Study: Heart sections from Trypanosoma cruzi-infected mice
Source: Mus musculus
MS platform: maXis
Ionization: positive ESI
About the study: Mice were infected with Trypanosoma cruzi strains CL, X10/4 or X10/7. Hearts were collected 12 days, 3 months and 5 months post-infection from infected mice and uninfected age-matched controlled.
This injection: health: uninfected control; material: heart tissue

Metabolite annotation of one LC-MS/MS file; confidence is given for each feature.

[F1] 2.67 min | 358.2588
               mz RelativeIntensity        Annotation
           79.055               361
           81.034               348
           81.070              1365           C6H9+
           84.082               317
           85.028             10000         C4H5O2+
           86.033               295
           91.057               295
           93.068               229
           95.084              1436          C7H11+
           99.045               181
          100.113               194
          103.039               299
          105.045               176
          108.078               172
          119.083               154
          129.077               396
          130.064               247
          131.092               172
          135.114               163
          137.132               150
          144.101               392
          145.108               189
          153.069               189
          161.131               251
          179.141               326
          189.095               194
          271.134               216
          358.259              5332 C19H36NO5+ (precursor)
What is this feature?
CAR 12:1;O, C19H35NO5, [M+H]+; acylcarnitine by its class-specific fragments. The places of the oxygens and of any double bond are not determined.

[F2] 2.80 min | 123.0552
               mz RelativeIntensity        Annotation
           78.033               984 C5H4N+ (loss of CH3NO)
           80.050              6353 C5H6N+ (loss of HNCO)
           81.052               432
           96.045              1716 C5H6NO+ (loss of HCN)
          106.030               828
          107.078               372
          123.056             10000 C6H7N2O+ (precursor)
Which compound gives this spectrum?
[M+H]+ of C6H6N2O: Nicotinamide, NC(=O)c1cccnc1. Class: Pyridines and derivatives. Confidence 0.90.
Possible structures for C6H6N2O [M+H]+ (probability): Nicotinamide, NC(=O)c1cccnc1: 0.90; other: 0.10

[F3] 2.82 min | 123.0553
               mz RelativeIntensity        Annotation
           78.033               553 C5H4N+ (loss of CH3NO)
           80.050              5029 C5H6N+ (loss of HNCO)
           81.053               914
           96.043              1307 C5H6NO+ (loss of HCN)
          105.041               251
          106.026               947
          123.055             10000 C6H7N2O+ (precursor)
Identity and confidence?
[M+H]+ of C6H6N2O: Nicotinamide, NC(=O)c1cccnc1. Class: Pyridines and derivatives. Confidence 0.90.
Possible structures for C6H6N2O [M+H]+ (probability): Nicotinamide, NC(=O)c1cccnc1: 0.90; other: 0.10

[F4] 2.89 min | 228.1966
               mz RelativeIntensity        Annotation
           79.056              1823
           81.036              2192
           81.069              7563           C6H9+
           86.060               788         C4H8NO+
           90.949               813
           91.054              2365           C7H7+
           93.070              1379           C7H9+
           95.085             10000          C7H11+
           97.101              2365          C7H13+
           98.068               887
           99.082               837         C6H11O+
          104.950               813
          105.033              1305
          105.070              2020           C8H9+
          110.109              1724
          118.941               788
          121.101              1478          C9H13+
          123.100               936
          125.057               788
          129.074               887
          151.156               911
          157.104              1503
          175.148              1379 C13H19+ (loss of 2 H2O + NH3)
          194.161              1035
          211.171              2217
          212.066               911
          212.232               911
          228.195              4976 C13H26NO2+ (precursor)
Annotation?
Ion formula C13H26NO2+; adduct and structure open. Confidence 0.98.

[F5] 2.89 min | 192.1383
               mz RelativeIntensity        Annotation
           79.053               417
           81.034               746          C5H5O+
           91.054              3870           C7H7+
           92.057               695
          103.055               228
          107.050               291
          107.075               455
          108.905               291
          109.065               859 C7H9O+ (loss of C5H9N)
          109.080               480
          117.074               822
          119.050             10000 C8H7O+ (loss of C4H11N)
          120.055               695
          121.103               354
          128.063               518
          147.067               329
          149.084               278
          149.136               316
          155.063               329
          163.111               329
          164.120               480
          178.075               367
Best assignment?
Ion formula C12H18NO+; adduct and structure open. Class: Benzene and substituted derivatives. Confidence 1.00.

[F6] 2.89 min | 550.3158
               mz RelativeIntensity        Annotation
           79.054               172
           81.034               153
           81.069               227
           86.096              6250         C5H12N+
           87.100               325
           91.054               187
           93.071               208
           98.983               443          H4O4P+
          104.107              3877        C5H14NO+
          105.071               128
          105.108               220
          119.084               129
          123.054               125
          125.000              5005        C2H6O4P+
          127.005               146
          143.011               133
          166.063               259
          184.074             10000      C5H15NO4P+
          185.078               501
          186.079               117
          199.036               128
          532.296               117
          534.323               197
          550.315              1552 C26H49NO9P+ (precursor)
Annotation?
Ion formula C26H49NO9P+; adduct and structure open. Class: Glycerophospholipids. Confidence 0.93.

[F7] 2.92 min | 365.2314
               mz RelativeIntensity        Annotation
           79.055              6826           C6H7+
           81.035              1802          C5H5O+
           81.070              6113           C6H9+
           85.029             10000         C4H5O2+
           85.065              1504          C5H9O+
           91.054              4595           C7H7+
           93.068              2396
           95.050              3125          C6H7O+
           95.086              1587          C7H11+
           96.088              1256
          105.042              2100
          105.069              4297           C8H9+
          107.050              2976          C7H7O+
          109.029              1554         C6H5O2+
          115.054              2198           C9H7+
          117.070              3157           C9H9+
          118.078              1107
          119.087              2644
          121.066              2512
          123.043              1686
          128.063              1785
          129.067              1818
          131.087              1901         C10H11+
          142.078              1124
          143.085              1603         C11H11+
          151.112              1355        C10H15O+
          163.074              1124       C10H11O2+
          351.188              1124
Identity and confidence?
Ion formula probably C21H33O5+. Confidence 0.88.

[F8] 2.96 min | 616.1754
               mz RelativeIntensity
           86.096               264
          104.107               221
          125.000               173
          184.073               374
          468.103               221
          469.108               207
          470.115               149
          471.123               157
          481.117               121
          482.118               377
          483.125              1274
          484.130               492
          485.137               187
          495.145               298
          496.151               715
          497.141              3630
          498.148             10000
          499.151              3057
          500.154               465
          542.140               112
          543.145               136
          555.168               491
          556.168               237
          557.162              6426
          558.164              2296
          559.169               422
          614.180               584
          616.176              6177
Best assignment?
Not annotated.

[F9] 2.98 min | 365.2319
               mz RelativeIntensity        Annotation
           79.053              8931
           81.033              5327          C5H5O+
           81.070              5376           C6H9+
           83.047              5400
           85.028              5254         C4H5O2+
           91.054             10000           C7H7+
           93.070              4817           C7H9+
           95.050              3601          C6H7O+
           99.081              2288         C6H11O+
          101.060              4038         C5H9O2+
          105.043              4404
          107.049              8613          C7H7O+
          107.087              2847          C8H11+
          109.103              6470
          117.069              2578           C9H9+
          121.065              2773          C8H9O+
          123.080              2043         C8H11O+
          129.069              4185          C10H9+
          130.078              2141
          131.050              2578          C9H7O+
          131.084              5352         C10H11+
          143.082              2529
          145.099              2092
          147.081              2019        C10H11O+
          151.111              2871        C10H15O+
          167.068              2335
          363.213              3821
          365.235              3018 C21H33O5+ (precursor)
Annotation?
Ion formula C21H33O5+; adduct and structure open. Confidence 0.97.

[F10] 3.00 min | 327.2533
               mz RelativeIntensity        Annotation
           79.054              6426           C6H7+
           81.035               918
           81.070             10000           C6H9+
           83.051              1826
           83.085              1261          C6H11+
           91.054              4502           C7H7+
           93.070              4280           C7H9+
           94.071               832
           95.049              1544          C6H7O+
           95.086              3181          C7H11+
           97.103              1080
          105.045               961
          105.069              3284           C8H9+
          107.049               918          C7H7O+
          109.063              1063
          109.101              4365          C8H13+
          117.069              1243           C9H9+
          119.063               798
          119.085              3481          C9H11+
          120.087               883
          129.073               858
          131.085              1235         C10H11+
          133.102              1338         C10H13+
          147.118              1372
          149.098              1304
          151.112               781        C10H15O+
          155.107               737        C9H15O2+
          277.217              1080 C18H29O2+ (loss of CH6O2)
What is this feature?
Ion formula C19H35O4+; adduct and structure open. Confidence 1.00.

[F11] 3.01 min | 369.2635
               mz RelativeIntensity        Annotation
           79.054              6772           C6H7+
           81.034              2441          C5H5O+
           81.070              3049           C6H9+
           82.071              1310
           83.085              2345          C6H11+
           85.028             10000         C4H5O2+
           91.054              7212           C7H7+
           93.071              2869           C7H9+
           95.049              1752          C6H7O+
           95.085              3337          C7H11+
          105.047              2524
          105.070              3572           C8H9+
          107.088              1683
          117.070              1821           C9H9+
          119.085              1379          C9H11+
          131.084              1366
          143.084              1407         C11H11+
          145.105              1366
          149.133              1600         C11H17+
          151.110              2703        C10H15O+
          155.085              1489         C12H11+
          163.110              1324
          179.144              1642
          181.099              1780
          277.217              2262 C18H29O2+ (loss of C3H8O3)
          308.259              1876
          351.256              1393
          367.247              9819
What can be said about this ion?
C21H37O5+; most likely C21H36O5 as [M+H]+. No structure assigned. Class: Fatty Acyls. Confidence 0.78.

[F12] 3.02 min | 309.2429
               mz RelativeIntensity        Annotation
           79.055             10000           C6H7+
           80.048              1243
           81.033              3420          C5H5O+
           81.070              9160           C6H9+
           82.030              1100
           83.086              2095          C6H11+
           91.054              5845           C7H7+
           92.050              5659
           93.070              5859           C7H9+
           95.049              3113          C6H7O+
           95.085              3787          C7H11+
          105.044              2581
          105.070              4177           C8H9+
          107.086              2698          C8H11+
          108.045              2556
          117.068              2190
          119.084              3870          C9H11+
          123.080              1455         C8H11O+
          125.060              1586         C7H9O2+
          125.096              1326         C8H13O+
          133.068              1301
          133.101              1492         C10H13+
          147.117              1326         C11H15+
          151.113              1124        C10H15O+
          156.077              3267
          159.121              1243
          165.132              1455
          277.218              3445 C18H29O2+ (loss of CH4O)
Annotation?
Ion formula C19H33O3+; adduct and structure open. Class: Fatty Acyls. Confidence 1.00.

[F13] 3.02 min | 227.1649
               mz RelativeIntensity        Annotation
           78.009               585
           79.054              3245           C6H7+
           80.056               603
           81.033               620          C5H5O+
           81.069             10000           C6H9+
           82.074               958
           83.047               603
           83.084               692
           91.054              2891           C7H7+
           92.058               833
           93.069              3157           C7H9+
           95.055               674
           95.087              1508          C7H11+
           96.092              1348
           97.065              1649          C6H9O+
          105.045              2500
          105.072              1082
          107.049              1666          C7H7O+
          109.068               798
          115.056               727
          122.106               674
          131.086               922 C10H11+ (loss of C3H12O3)
          133.103               567
          135.117               567 C10H15+ (loss of C3H8O3)
          149.130              1011
          159.121              1720
          160.123               656
          161.134               567 C12H17+ (loss of CH6O3)
Identity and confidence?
Ion formula C13H23O3+; adduct and structure open. Confidence 1.00.

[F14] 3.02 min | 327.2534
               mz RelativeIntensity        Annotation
           79.054              7061           C6H7+
           81.031              1028
           81.070             10000           C6H9+
           83.051              2079
           83.085              2769          C6H11+
           91.053              3013           C7H7+
           93.069              5630           C7H9+
           95.087              6406          C7H11+
           97.065              2290          C6H9O+
           97.104              1113
          103.054              1093           C8H7+
          105.045              1421
          105.068              1973
          107.086              1495          C8H11+
          109.101              2068          C8H13+
          119.084              1814          C9H11+
          121.103              1251
          123.080              1602         C8H11O+
          125.096              1039         C8H13O+
          131.085              1368         C10H11+
          135.081               848         C9H11O+
          137.095               891         C9H13O+
          143.086               997         C11H11+
          147.117               838         C11H15+
          249.221               859 C17H29O+ (loss of C2H6O3)
          277.220              1984
          295.227              1432 C18H31O3+ (loss of CH4O)
          309.240              1251
Best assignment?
Ion formula C19H35O4+; adduct and structure open. Confidence 1.00.

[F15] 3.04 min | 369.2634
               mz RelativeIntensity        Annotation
           79.055              3574           C6H7+
           81.034              2876          C5H5O+
           81.070              5991           C6H9+
           83.050              1064          C5H7O+
           83.085              1488          C6H11+
           85.028             10000         C4H5O2+
           91.053              5728           C7H7+
           93.070              3599           C7H9+
           95.049              2186          C6H7O+
           95.086              2036          C7H11+
          105.045              2817
          105.071              3010           C8H9+
          107.085              2336          C8H11+
          109.066              1512          C7H9O+
          109.103              1846
          117.068              1953
          119.084              1147
          121.066              1222
          128.060              1105
          129.070              1238          C10H9+
          133.100              2178         C10H13+
          143.085              1247         C11H11+
          144.101              1189
          151.110              1896
          259.205              1479        C18H27O+
          277.218              3848 C18H29O2+ (loss of C3H8O3)
          351.250              1355 C21H35O4+ (loss of H2O)
          367.248              4165
Which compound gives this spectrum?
C21H37O5+; most likely C21H36O5 as [M+H]+. No structure assigned. Class: Fatty Acyls. Confidence 0.79.

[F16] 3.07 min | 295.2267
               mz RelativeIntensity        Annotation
           79.055             10000           C6H7+
           81.033              3318          C5H5O+
           81.069              6919           C6H9+
           82.072              1432
           83.085              4685          C6H11+
           86.097              2061
           91.055              5923           C7H7+
           93.070              4773           C7H9+
           95.049              3535          C6H7O+
           95.086              1475          C7H11+
           96.088              1519
          105.044              2539
          105.070              2083           C8H9+
          107.050              1475          C7H7O+
          107.086              1367          C8H11+
          117.071              1410           C9H9+
          119.062              1714
          119.086              1627          C9H11+
          121.101              2039          C9H13+
          131.086              1388         C10H11+
          133.102              1887         C10H13+
          151.113              3103
          163.112              1454        C11H15O+
          177.130              1583
          179.143              1388        C12H19O+
          195.123              1323
          277.215              2429 C18H29O2+ (loss of H2O)
          279.230              1367
What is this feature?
The ion is best explained as C18H31O3+.

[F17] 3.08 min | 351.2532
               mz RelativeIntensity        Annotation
           79.054              8838           C6H7+
           80.055              1572
           81.032              3030
           81.069              9727           C6H9+
           82.070              1846
           85.029              1526         C4H5O2+
           91.054              8677           C7H7+
           93.070              5444           C7H9+
           95.049              2438          C6H7O+
           95.085              4487          C7H11+
          105.043              1777
          105.069             10000           C8H9+
          107.084              2666
          109.090              1617
          117.072              3394
          119.086              5947          C9H11+
          128.062              3894
          129.069              2734          C10H9+
          131.088              5010
          135.117              3235         C10H15+
          141.069              2415          C11H9+
          143.085              5146         C11H11+
          145.102              4397         C11H13+
          147.116              2073         C11H15+
          153.075              1641
          157.098              1823
          276.235              1594
          294.245              1959
What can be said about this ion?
Ion formula C21H35O4+; adduct and structure open. Confidence 1.00.

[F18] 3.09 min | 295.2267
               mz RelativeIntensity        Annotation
           77.038              1274           C6H5+
           79.053              2834           C6H7+
           81.034              3340          C5H5O+
           81.070             10000           C6H9+
           85.060              1230
           91.055              7100           C7H7+
           93.069              1802           C7H9+
           95.048              3318          C6H7O+
           95.084              4988
           96.089              1230
          105.046              2241
          107.083              2329
          119.085              3098          C9H11+
          121.066              1692          C8H9O+
          121.102              1406          C9H13+
          125.097              2593         C8H13O+
          127.079              1560
          128.060              1296
          131.086              3186         C10H11+
          133.101              2571         C10H13+
          135.118              1208
          137.093              1099
          147.117              4329         C11H15+
          151.114              2834
          163.111              2483        C11H15O+
          171.102              1648        C9H15O3+
          177.125              1560
          277.216              3845 C18H29O2+ (loss of H2O)
What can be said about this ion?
Ion formula C18H31O3+; adduct and structure open. Confidence 1.00.

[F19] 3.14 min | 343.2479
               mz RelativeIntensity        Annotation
           79.054              9224           C6H7+
           81.033              5205          C5H5O+
           81.070             10000           C6H9+
           83.049              5122          C5H7O+
           83.086              4333          C6H11+
           85.065              1633          C5H9O+
           91.054              5220           C7H7+
           93.070              3147           C7H9+
           95.048              3230          C6H7O+
           95.085              3511          C7H11+
           97.100              2349
          105.043              1621
          105.069              3728           C8H9+
          107.085              2949          C8H11+
          109.102              7158          C8H13+
          117.071              1787           C9H9+
          119.085              1838          C9H11+
          125.096              2112         C8H13O+
          139.112              2177         C9H15O+
          155.107              3496        C9H15O2+
          157.119              2278
          173.119              1589
          175.111              1698        C12H15O+
          193.123              3586
          211.133              3650       C12H19O3+
          275.202              3127 C18H27O2+ (loss of CH8O3)
          293.212              8936 C18H29O3+ (loss of CH6O2)
          325.240              2062 C19H33O4+ (loss of H2O)
What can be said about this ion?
C19H35O5+; most likely C19H34O5 as [M+H]+. No structure assigned. Confidence 0.83.

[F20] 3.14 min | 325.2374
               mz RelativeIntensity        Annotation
           79.053             10000           C6H7+
           81.033              2534          C5H5O+
           81.070              8589           C6H9+
           83.051              4312
           83.086              2712          C6H11+
           91.054              5322           C7H7+
           93.070              6821           C7H9+
           95.048              2988          C6H7O+
           95.085              5991          C7H11+
           97.066              2056          C6H9O+
          105.045              2043
          105.069              2837           C8H9+
          107.048              1803
          109.101              5298          C8H13+
          117.070              2622           C9H9+
          119.084              2094          C9H11+
          121.064              2622          C8H9O+
          131.087              1980
          137.096              2231         C9H13O+
          149.095              2219        C10H13O+
          151.111              1980        C10H15O+
          163.110              1627        C11H15O+
          195.139              1665       C12H19O2+
          275.199              2119 C18H27O2+ (loss of CH6O2)
          293.212              5601 C18H29O3+ (loss of CH4O)
          307.226              1854 C19H31O3+ (loss of H2O)
          323.146              6909
          325.238              4211 C19H33O4+ (precursor)
What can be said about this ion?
Ion formula C19H33O4+; adduct and structure open. Confidence 1.00.

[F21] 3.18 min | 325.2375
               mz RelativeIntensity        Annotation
           79.054              7935           C6H7+
           81.032              3113
           81.069              7632           C6H9+
           83.049              3909          C5H7O+
           83.084              2251          C6H11+
           91.054              4417           C7H7+
           93.069              9731           C7H9+
           95.049              2793          C6H7O+
           95.085             10000          C7H11+
           99.078              1539
          105.046              4365
          105.071              4551
          107.087              1692
          109.103              1776
          117.072              3689
          119.083              1946
          121.066              2876          C8H9O+
          133.101              3079         C10H13+
          135.081              1404         C9H11O+
          137.096              3047         C9H13O+
          145.098              2098
          151.112              2605        C10H15O+
          163.111              2013        C11H15O+
          175.110              1760        C12H15O+
          293.212              3232 C18H29O3+ (loss of CH4O)
          307.227              4568 C19H31O3+ (loss of H2O)
          323.143              3823
          325.235              2115 C19H33O4+ (precursor)
Best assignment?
Ion formula C19H33O4+; adduct and structure open. Confidence 1.00.

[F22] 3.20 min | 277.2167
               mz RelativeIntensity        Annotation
           77.039               822           C6H5+
           79.055             10000           C6H7+
           81.034              1431          C5H5O+
           81.070              7310           C6H9+
           91.054              5625           C7H7+
           92.059               723
           93.070              7236           C7H9+
           94.041               935
           95.050              1628          C6H7O+
           95.085              3159          C7H11+
           97.060               708
          105.044              3357
          105.071              1982           C8H9+
          107.085              1729          C8H11+
          109.065               850          C7H9O+
          119.049               765          C8H7O+
          119.083               949
          121.069               963
          123.081               906         C8H11O+
          128.064               963
          130.077               892
          147.114              1176
          149.096               892        C10H13O+
          161.144               723
          163.148               935         C12H19+
          175.143               949
          259.209              1020
          277.220              4094
What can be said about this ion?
Ion formula C18H29O2+; adduct and structure open. Confidence 1.00.
